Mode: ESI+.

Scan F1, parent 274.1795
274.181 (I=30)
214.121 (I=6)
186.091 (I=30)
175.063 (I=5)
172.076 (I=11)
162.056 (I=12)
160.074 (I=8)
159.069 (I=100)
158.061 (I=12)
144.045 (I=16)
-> C17H24NO2+; most likely C17H23NO2 as [M+H]+. No structure assigned. Likely class: Quinolines and derivatives. Estimated probability 0.97. Eluted at 5.2 min.
Structure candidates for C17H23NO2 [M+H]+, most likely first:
- 2-n-octyl-4-hydroxyquinoline N-oxide, CCCCCCCCc1cc(O)c2ccccc2[n+]1[O-], p=48%
- 2-heptyl-1-methoxy-4(1H)-quinolinone, CCCCCCCc1cc(=O)c2ccccc2n1OC, p=5%
- other, p=47%

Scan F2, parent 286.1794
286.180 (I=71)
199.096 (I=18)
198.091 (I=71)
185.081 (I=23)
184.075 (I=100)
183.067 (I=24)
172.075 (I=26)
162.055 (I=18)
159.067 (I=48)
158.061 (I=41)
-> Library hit: CCCCCC=CCc1c(C)c(O)c2ccccc2[n+]1[O-]; C18H23NO2; [M+H]+. Eluted at 5.3 min.

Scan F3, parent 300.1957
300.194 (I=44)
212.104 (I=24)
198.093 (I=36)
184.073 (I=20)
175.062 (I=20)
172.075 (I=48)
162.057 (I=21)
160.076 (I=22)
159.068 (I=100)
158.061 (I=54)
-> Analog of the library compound (CCCCCC=CCc1c(C)c(O)c2ccccc2[n+]1[O-]); mass difference +14.0157, +CH2. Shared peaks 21, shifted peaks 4. That gives C19H25NO2 ([M+H]+). The formula is firmer than the structure. Eluted at 5.5 min.

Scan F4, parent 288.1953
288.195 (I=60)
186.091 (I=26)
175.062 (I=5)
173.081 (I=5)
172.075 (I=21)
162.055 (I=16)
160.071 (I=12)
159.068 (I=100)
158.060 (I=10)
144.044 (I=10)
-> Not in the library, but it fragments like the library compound (CCCCCCCCCc1c(C)c(O)c2ccccc2[n+]1[O-]) offset by -14.0157 = -CH2. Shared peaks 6, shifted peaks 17. That gives C18H25NO2 ([M+H]+). Suggests one CH2 fewer (demethylated form or lower homolog). The link is tentative. Eluted at 5.6 min.

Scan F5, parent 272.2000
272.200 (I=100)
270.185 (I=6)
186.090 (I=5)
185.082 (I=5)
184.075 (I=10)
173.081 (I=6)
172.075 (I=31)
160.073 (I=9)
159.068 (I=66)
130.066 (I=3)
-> The ion is C18H26NO+. Estimated probability 1.00. Eluted at 5.6 min.

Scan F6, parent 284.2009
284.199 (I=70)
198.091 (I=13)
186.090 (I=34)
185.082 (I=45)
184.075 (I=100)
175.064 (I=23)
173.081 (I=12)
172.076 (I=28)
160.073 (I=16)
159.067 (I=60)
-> Unknown. Eluted at 6.0 min.

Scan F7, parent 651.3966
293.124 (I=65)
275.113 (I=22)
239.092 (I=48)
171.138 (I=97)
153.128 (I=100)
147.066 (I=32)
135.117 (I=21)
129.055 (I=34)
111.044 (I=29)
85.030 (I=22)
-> The ion is C32H59O13+. Likely class: Fatty Acyls. Estimated probability 1.00. Eluted at 6.0 min.

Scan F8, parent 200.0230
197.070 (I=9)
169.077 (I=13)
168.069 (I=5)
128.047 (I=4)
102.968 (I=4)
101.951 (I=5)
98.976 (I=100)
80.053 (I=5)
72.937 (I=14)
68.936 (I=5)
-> Unknown. Eluted at 6.2 min.

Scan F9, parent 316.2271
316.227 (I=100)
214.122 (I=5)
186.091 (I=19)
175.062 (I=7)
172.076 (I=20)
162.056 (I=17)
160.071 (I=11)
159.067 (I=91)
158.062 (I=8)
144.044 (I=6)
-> C20H30NO2+; most likely C20H29NO2 as [M+H]+. No structure assigned. Estimated probability 0.99. Eluted at 6.4 min.
Structure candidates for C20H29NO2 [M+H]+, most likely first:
- CCCCCCCCCCCc1cc(O)c2ccccc2[n+]1[O-] (in silico), p=13%
- other, p=87%

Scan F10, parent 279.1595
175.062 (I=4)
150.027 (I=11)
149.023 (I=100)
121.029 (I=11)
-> C16H23O4+; most likely C16H22O4 as [M+H]+. No structure assigned. Likely class: Benzene and substituted derivatives. Estimated probability 0.90. Eluted at 6.4 min.
Structure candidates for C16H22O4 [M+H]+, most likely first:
- Dibutyl phthalate, CCCCOC(=O)c1ccccc1C(=O)OCCCC, p=26%
- Octyl hydrogen phthalate, CCCCCCCCOC(=O)c1ccccc1C(=O)O, p=14%
- Diisobutyl phthalate, CC(C)COC(=O)c1ccccc1C(=O)OCC(C)C, p=8%
- Butyl isobutyl phthalate, CCCCOC(=O)c1ccccc1C(=O)OCC(C)C, p=4%
- other, p=48%

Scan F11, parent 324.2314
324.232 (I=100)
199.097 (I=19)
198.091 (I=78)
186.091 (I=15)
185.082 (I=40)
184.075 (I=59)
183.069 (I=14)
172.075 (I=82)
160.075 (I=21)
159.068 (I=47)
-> The ion is best explained as C22H30NO+. Eluted at 6.7 min.

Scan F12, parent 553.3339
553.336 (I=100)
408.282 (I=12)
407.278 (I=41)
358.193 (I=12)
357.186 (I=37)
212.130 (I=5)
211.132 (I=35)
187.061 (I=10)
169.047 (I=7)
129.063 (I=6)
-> C28H50NaO9+; most likely C28H50O9 as [M+Na]+. No structure assigned. Likely class: Fatty Acyls. Estimated probability 0.93. Eluted at 6.9 min.
Structure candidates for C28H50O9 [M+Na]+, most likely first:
- CCCCCCC=CCC(CC(=O)OC(CCCCCCC)CC(=O)O)OC1OC(C)C(O)C(O)C1O, p=12%
- CCCCCCCC=CC(CC(=O)O)OC(=O)CC(CCCCCCC)OC1OC(C)C(O)C(O)C1O (in silico), p=11%
- other, p=77%

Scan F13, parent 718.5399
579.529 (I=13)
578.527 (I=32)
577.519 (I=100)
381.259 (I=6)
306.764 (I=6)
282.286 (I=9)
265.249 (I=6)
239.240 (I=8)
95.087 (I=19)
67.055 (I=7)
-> Fragments are those of a phosphatidylethanolamine. Mass fits PE 34:1, C39H76NO8P, as [M+H]+. Eluted at 7.0 min.

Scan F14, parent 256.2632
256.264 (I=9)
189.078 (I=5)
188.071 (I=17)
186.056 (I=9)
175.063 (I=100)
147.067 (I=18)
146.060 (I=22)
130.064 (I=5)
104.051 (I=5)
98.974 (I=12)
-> No annotation. Eluted at 7.5 min.

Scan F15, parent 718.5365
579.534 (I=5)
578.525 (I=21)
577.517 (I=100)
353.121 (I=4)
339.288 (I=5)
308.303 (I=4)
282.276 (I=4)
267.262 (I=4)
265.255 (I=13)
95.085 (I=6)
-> [M+H]+ of PE 34:1, C39H76NO8P (rule-based lipid annotation). Eluted at 7.6 min.

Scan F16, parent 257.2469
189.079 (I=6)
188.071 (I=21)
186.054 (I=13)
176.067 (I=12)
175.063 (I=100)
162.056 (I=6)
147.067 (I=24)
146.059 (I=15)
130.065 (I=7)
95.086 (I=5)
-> Unassigned. Eluted at 8.1 min.

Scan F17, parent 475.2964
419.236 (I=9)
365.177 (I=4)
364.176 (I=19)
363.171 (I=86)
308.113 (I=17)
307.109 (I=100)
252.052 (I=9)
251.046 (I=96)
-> C28H44O4P+; most likely C28H43O4P as [M+H]+. No structure assigned. Estimated probability 0.90. Eluted at 8.1 min.
Structure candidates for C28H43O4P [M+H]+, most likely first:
- bis(2,4-ditert-butylphenyl) hydrogen phosphate, CC(C)(C)c1ccc(OP(=O)(O)Oc2ccc(C(C)(C)C)cc2C(C)(C)C)c(C(C)(C)C)c1, p=30%
- bis(2,6-ditert-butylphenyl) hydrogen phosphate, CC(C)(C)c1cccc(C(C)(C)C)c1OP(=O)(O)Oc1c(C(C)(C)C)cccc1C(C)(C)C, p=7%
- CC(C)(C)CC(C)(C)c1ccc(OP(=O)(O)Oc2ccc(C(C)(C)CC(C)(C)C)cc2)cc1, p=4%
- bis(3,5-ditert-butylphenyl) hydrogen phosphate, CC(C)(C)c1cc(OP(=O)(O)Oc2cc(C(C)(C)C)cc(C(C)(C)C)c2)cc(C(C)(C)C)c1, p=3%
- other, p=56%

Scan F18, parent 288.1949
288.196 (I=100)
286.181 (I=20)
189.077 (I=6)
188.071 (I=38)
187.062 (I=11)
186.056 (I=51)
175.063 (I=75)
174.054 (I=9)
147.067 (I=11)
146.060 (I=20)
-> The ion is C18H26NO2+. Likely class: Quinolines and derivatives. Estimated probability 1.00. Eluted at 8.4 min.

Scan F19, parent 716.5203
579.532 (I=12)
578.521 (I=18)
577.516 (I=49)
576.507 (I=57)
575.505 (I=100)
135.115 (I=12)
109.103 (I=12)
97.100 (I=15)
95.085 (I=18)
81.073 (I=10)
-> Fragments are those of a phosphatidylethanolamine. Mass fits PE 34:2, C39H74NO8P, as [M+H]+. Eluted at 9.4 min.

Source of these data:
Sample origin: Pseudomonas aeruginosa
Acquired on: maXis
Study design: Example dataset for a feature-based molecular networking protocol for metabolite annotation, using LC-MS/MS data from Pseudomonas aeruginosa PA14.
Method: Bruker maXis LC-MS/MS
Strain: PA14
Title: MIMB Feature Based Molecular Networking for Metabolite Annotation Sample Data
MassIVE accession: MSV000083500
